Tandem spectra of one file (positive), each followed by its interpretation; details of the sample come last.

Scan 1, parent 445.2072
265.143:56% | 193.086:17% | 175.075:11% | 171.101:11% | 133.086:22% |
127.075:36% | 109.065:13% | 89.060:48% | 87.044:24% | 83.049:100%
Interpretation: C21H33O10+; most likely C21H32O10 as [M+H]+. No structure assigned. tR 150 s.
Peaks:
- 265.143 C15H21O4+
- 193.086 C11H13O3+
- 175.075 C11H11O2+
- 171.101 C9H15O3+
- 127.075 C7H11O2+
- 109.065 C7H9O+
- 89.060 C4H9O2+
- 87.044 C4H7O2+
- 83.049 C5H7O+

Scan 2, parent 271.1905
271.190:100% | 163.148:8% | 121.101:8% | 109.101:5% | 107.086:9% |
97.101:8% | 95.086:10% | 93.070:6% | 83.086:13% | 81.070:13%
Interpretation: The ion is C15H27O4+. tR 278 s.
Peaks:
- 271.190 C15H27O4+ (precursor)
- 163.148 C12H19+
- 121.101 C9H13+
- 109.101 C8H13+
- 107.086 C8H11+
- 97.101 C7H13+
- 95.086 C7H11+
- 93.070 C7H9+
- 83.086 C6H11+
- 81.070 C6H9+
Ranked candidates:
- Ethylene brassylate, O=C1CCCCCCCCCCCC(=O)OCCO1 as [M+H]+, p=0.30
- 13-(2-hydroxyethoxy)-13-oxotridecanoic acid, O=C(O)CCCCCCCCCCCC(=O)OCCO as [M+H-H2O]+ (in silico), p=0.06
- not listed, p=0.64

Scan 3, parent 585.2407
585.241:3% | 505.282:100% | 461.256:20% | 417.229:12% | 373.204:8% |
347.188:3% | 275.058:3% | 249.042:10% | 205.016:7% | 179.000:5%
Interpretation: No annotation. tR 309 s.

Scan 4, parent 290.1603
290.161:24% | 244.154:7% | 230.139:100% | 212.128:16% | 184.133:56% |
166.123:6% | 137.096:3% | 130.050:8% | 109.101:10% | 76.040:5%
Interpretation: C13H24NO6+; most likely C13H23NO6 as [M+H]+. No structure assigned. Class: Carboxylic acids and derivatives. tR 136 s.
Peaks:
- 290.161 C13H24NO6+ (precursor)
- 244.154 C12H22NO4+ (loss of CH2O2)
- 230.139 C11H20NO4+ (loss of C2H4O2)
- 212.128 C11H18NO3+ (loss of C2H6O3)
- 184.133 C10H18NO2+
- 166.123 C10H16NO+
- 130.050 C5H8NO3+
- 109.101 C8H13+
- 76.040 C2H6NO2+

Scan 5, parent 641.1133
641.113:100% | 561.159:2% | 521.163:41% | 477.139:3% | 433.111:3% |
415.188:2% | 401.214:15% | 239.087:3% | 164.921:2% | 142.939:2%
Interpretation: No annotation. tR 117 s.

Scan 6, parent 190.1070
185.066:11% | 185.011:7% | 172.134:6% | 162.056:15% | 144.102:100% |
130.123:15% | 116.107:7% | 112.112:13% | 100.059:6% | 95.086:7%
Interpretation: The ion is C8H16NO4+. Class: Carboxylic acids and derivatives. tR 99 s.
Peaks:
- 144.102 C7H14NO2+ (loss of CH2O2)
- 116.107 C6H14NO+ (loss of C2H2O3)
- 112.112 C7H14N+ (loss of CH2O4)
- 95.086 C7H11+ (loss of CH5NO4)

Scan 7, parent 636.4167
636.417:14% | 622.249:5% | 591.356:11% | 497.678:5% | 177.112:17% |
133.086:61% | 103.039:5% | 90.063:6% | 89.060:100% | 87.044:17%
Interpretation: C28H62NO14+; most likely C28H58O14 as [M+NH4]+. No structure assigned. Class: Organooxygen compounds. tR 176 s.
Peaks:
- 636.417 C28H62NO14+ (precursor)
- 177.112 C8H17O4+
- 103.039 C4H7O3+
- 89.060 C4H9O2+
- 87.044 C4H7O2+
Ranked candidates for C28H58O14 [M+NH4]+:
- CCOCCOCCOCCOCCOCCOCCOCCOCCOCCOCCOCCOCCOCCO, p=0.19
- OCCOCCOCCOCCOCCOCCOCCCCOCCOCCOCCOCCOCCOCCO (in silico), p=0.13
- not listed, p=0.68

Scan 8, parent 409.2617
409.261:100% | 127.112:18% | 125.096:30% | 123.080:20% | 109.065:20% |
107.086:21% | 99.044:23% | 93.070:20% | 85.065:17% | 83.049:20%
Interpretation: Level 4: C20H40O6S | [M+H]+. tR 257 s.
Peaks:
- 409.261 C20H41O6S+ (precursor)
- 127.112 C8H15O+
- 125.096 C8H13O+
- 123.080 C8H11O+
- 109.065 C7H9O+
- 107.086 C8H11+
- 99.044 C5H7O2+
- 93.070 C7H9+
- 85.065 C5H9O+
- 83.049 C5H7O+

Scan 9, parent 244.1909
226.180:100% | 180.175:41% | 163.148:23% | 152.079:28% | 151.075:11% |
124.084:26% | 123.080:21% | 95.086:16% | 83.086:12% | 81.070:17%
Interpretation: C13H26NO3+; most likely C13H25NO3 as [M+H]+. No structure assigned. Class: Fatty Acyls. tR 244 s.
Peaks:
- 226.180 C13H24NO2+ (loss of H2O)
- 180.175 C12H22N+ (loss of CH2O2 + H2O)
- 163.148 C12H19+ (loss of CH7NO3)
- 123.080 C8H11O+
- 95.086 C7H11+
- 83.086 C6H11+
- 81.070 C6H9+
Ranked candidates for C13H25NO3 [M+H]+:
- 13-amino-13-oxotridecanoic acid, NC(=O)CCCCCCCCCCCC(=O)O (in silico), p=0.21
- not listed, p=0.79

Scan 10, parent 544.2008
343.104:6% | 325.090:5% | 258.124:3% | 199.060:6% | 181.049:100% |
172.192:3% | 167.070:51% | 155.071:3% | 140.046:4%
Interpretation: C24H34NO13+; most likely C24H30O13 as [M+NH4]+. No structure assigned. Class: Tannins. tR 165 s.
Peaks:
- 199.060 C9H11O5+
- 181.049 C9H9O4+
- 167.070 C9H11O3+
Ranked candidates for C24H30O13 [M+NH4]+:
- COc1cc(C(=O)OCC2OC(Oc3c(OC)cc(CO)cc3OC)C(O)C(O)C2O)cc(OC)c1O (in silico), p=0.18
- COc1cc(COC2OC(COC(=O)c3cc(OC)c(O)c(OC)c3)C(O)C(O)C2O)cc(OC)c1O (in silico), p=0.03
- not listed, p=0.79

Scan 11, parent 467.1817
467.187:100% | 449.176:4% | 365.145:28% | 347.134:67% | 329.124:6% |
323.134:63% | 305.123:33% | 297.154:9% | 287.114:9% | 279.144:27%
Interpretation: No annotation. tR 102 s.

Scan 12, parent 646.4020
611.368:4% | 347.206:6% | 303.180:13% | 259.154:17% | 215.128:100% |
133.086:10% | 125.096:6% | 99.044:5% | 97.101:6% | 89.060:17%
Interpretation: C29H60NO14+; most likely C29H56O14 as [M+NH4]+. No structure assigned. tR 234 s.
Peaks:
- 347.206 C17H31O7+
- 303.180 C15H27O6+
- 259.154 C13H23O5+
- 215.128 C11H19O4+
- 125.096 C8H13O+
- 99.044 C5H7O2+
- 97.101 C7H13+
- 89.060 C4H9O2+
Ranked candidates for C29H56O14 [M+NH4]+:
- O=C(O)CCCCCCCC(=O)OCCOCCOCCOCCOCCOCCOCCOCCOCCOCCO (in silico), p=0.16
- not listed, p=0.84

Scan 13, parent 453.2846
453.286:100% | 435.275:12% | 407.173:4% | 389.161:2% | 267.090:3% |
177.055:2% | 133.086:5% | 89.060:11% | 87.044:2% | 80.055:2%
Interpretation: Best ion formula, uncertain: C25H41O7+. tR 217 s.
Peaks:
- 453.286 C25H41O7+ (precursor)
- 435.275 C25H39O6+ (loss of H2O)
- 177.055 C10H9O3+
- 87.044 C4H7O2+

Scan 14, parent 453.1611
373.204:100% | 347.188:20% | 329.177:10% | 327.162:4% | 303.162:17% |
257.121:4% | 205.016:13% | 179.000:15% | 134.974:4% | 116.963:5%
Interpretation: No annotation. tR 291 s.

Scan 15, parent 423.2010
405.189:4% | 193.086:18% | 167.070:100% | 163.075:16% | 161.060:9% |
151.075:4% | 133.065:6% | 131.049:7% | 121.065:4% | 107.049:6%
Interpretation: The ion is C22H31O8+. Class: Dibenzylbutane lignans. tR 181 s.
Peaks:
- 193.086 C11H13O3+
- 167.070 C9H11O3+
- 163.075 C10H11O2+
- 161.060 C10H9O2+
- 151.075 C9H11O2+
- 133.065 C9H9O+
- 131.049 C9H7O+
- 121.065 C8H9O+
- 107.049 C7H7O+

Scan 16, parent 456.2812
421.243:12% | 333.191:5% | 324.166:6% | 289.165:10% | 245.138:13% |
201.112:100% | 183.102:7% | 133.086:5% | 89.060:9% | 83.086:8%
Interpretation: C20H42NO10+; most likely C20H38O10 as [M+NH4]+. No structure assigned. tR 207 s.
Peaks:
- 421.243 C20H37O9+ (loss of H2O + NH3)
- 324.166 C13H26NO8+
- 245.138 C12H21O5+
- 201.112 C10H17O4+
- 183.102 C10H15O3+
- 89.060 C4H9O2+
- 83.086 C6H11+
Ranked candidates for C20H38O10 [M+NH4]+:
- O=C(O)CCCCCCC(=O)OCCOCCOCCOCCOCCOCCO (in silico), p=0.18
- not listed, p=0.82

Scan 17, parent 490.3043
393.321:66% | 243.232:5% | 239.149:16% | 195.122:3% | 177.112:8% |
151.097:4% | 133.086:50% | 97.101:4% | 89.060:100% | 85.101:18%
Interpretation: C21H48NO9S+; most likely C21H44O9S as [M+NH4]+. No structure assigned. Class: Organic sulfuric acids and derivatives. tR 280 s.
Peaks:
- 393.321 C21H45O6+ (loss of H3NO3S)
- 243.232 C15H31O2+
- 239.149 C10H23O6+
- 177.112 C8H17O4+
- 151.097 C6H15O4+
- 97.101 C7H13+
- 89.060 C4H9O2+
- 85.101 C6H13+
Ranked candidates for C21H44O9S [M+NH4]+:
- CCCCCCCCCCCOCCOCCOCCOCCOCCOS(=O)(=O)O (in silico), p=0.19
- not listed, p=0.81

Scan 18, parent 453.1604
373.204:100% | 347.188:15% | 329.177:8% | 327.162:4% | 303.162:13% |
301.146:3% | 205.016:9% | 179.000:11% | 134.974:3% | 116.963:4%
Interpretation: Not annotated. tR 289 s.

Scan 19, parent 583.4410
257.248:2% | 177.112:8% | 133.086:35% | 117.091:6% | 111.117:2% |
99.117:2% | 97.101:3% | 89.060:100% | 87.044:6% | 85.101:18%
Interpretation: [M+H]+ of C30H62O10: Polidocanol, CCCCCCCCCCCCOCCOCCOCCOCCOCCOCCOCCOCCOCCO, or an isomer much like it. Class: Organooxygen compounds. tR 315 s.
Peaks:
- 177.112 C8H17O4+
- 117.091 C6H13O2+
- 89.060 C4H9O2+
- 87.044 C4H7O2+
- 85.101 C6H13+
Ranked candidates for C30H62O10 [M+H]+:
- Polidocanol, CCCCCCCCCCCCOCCOCCOCCOCCOCCOCCOCCOCCOCCO, p=0.41
- not listed, p=0.59

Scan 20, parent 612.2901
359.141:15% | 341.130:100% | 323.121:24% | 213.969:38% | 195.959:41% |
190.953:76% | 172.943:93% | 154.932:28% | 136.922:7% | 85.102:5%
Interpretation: Not annotated. tR 263 s.

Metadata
Source given for the study: Homo sapiens
MS platform: Q Exactive
Setting: house
Material: surface swab
Extract: ethanol
Title: Homechem LCMS data
Tags: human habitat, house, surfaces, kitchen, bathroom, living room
